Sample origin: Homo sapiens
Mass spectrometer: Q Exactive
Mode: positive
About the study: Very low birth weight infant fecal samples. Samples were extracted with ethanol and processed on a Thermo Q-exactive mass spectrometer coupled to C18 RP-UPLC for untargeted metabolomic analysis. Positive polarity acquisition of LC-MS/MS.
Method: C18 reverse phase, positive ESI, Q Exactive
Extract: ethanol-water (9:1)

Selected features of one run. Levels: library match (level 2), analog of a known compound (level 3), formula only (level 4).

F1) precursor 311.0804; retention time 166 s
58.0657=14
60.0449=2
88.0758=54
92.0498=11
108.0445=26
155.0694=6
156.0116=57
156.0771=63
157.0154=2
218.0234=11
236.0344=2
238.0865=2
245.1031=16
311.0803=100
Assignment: C12H14N4O4S, [M+H]+: Sulfadimethoxine or an isomer (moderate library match). COc1cc(NS(=O)(=O)c2ccc(N)cc2)nc(OC)n1 The spectrum does not separate it from Sulfadoxine (COc1ncnc(NS(=O)(=O)c2ccc(N)cc2)c1OC). Compound class: Benzene and substituted derivatives.
Peak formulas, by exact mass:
  92.0498: C6H6N+
  108.0445: C6H6NO+
  156.0116: C6H6NO2S+ loss of C6H9N3O2
  156.0771: C6H10N3O2+ loss of C6H5NO2S
  218.0234: C6H8N3O4S+ loss of C6H7N
  245.1031: C12H13N4O2+ loss of H2O2S
  311.0803: C12H15N4O4S+ (precursor)

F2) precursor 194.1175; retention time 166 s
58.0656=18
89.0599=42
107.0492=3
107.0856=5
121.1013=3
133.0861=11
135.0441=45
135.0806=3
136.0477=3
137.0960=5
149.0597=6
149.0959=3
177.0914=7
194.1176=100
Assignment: Composition C11H16NO2+; not identified further. Estimated probability 1.00.
Peak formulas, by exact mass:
  58.0656: C3H8N+ loss of C8H8O2
  107.0492: C7H7O+ loss of C4H9NO
  107.0856: C8H11+ loss of C3H5NO2
  121.1013: C9H13+ loss of C2H3NO2
  135.0441: C8H7O2+ loss of C3H9N
  135.0806: C9H11O+ loss of C2H5NO
  137.0960: C9H13O+ loss of C2H3NO
  149.0597: C9H9O2+ loss of C2H7N
  149.0959: C10H13O+ loss of CH3NO
  177.0914: C11H13O2+ loss of NH3
  194.1176: C11H16NO2+ (precursor)
Ranked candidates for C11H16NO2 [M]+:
  15% (4-carboxyphenyl)methyl-trimethylazanium, C[N+](C)(C)Cc1ccc(C(=O)O)cc1
  85% something else

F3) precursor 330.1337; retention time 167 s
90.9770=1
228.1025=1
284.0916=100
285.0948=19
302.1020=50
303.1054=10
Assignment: Likely formula C18H19NO5 ([M+H]+, ion C18H20NO5+). Estimated probability 0.98.
Peak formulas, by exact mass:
  284.0916: C16H14NO4+ loss of C2H6O
  302.1020: C16H16NO5+ loss of C2H4

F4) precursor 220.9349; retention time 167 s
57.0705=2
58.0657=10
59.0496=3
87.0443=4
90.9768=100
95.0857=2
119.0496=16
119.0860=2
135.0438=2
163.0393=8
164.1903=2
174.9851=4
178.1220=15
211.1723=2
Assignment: Unassigned.

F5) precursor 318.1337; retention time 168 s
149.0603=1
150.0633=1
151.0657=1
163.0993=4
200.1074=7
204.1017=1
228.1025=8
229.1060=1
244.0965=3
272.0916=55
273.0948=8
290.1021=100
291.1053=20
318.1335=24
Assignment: Likely formula C17H19NO5 ([M+H]+, ion C17H20NO5+). Estimated probability 0.88.
Peak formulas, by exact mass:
  200.1074: C13H14NO+ loss of C4H6O4
  228.1025: C14H14NO2+ loss of C3H6O3
  272.0916: C15H14NO4+ loss of C2H6O
  290.1021: C15H16NO5+ loss of C2H4
  318.1335: C17H20NO5+ (precursor)
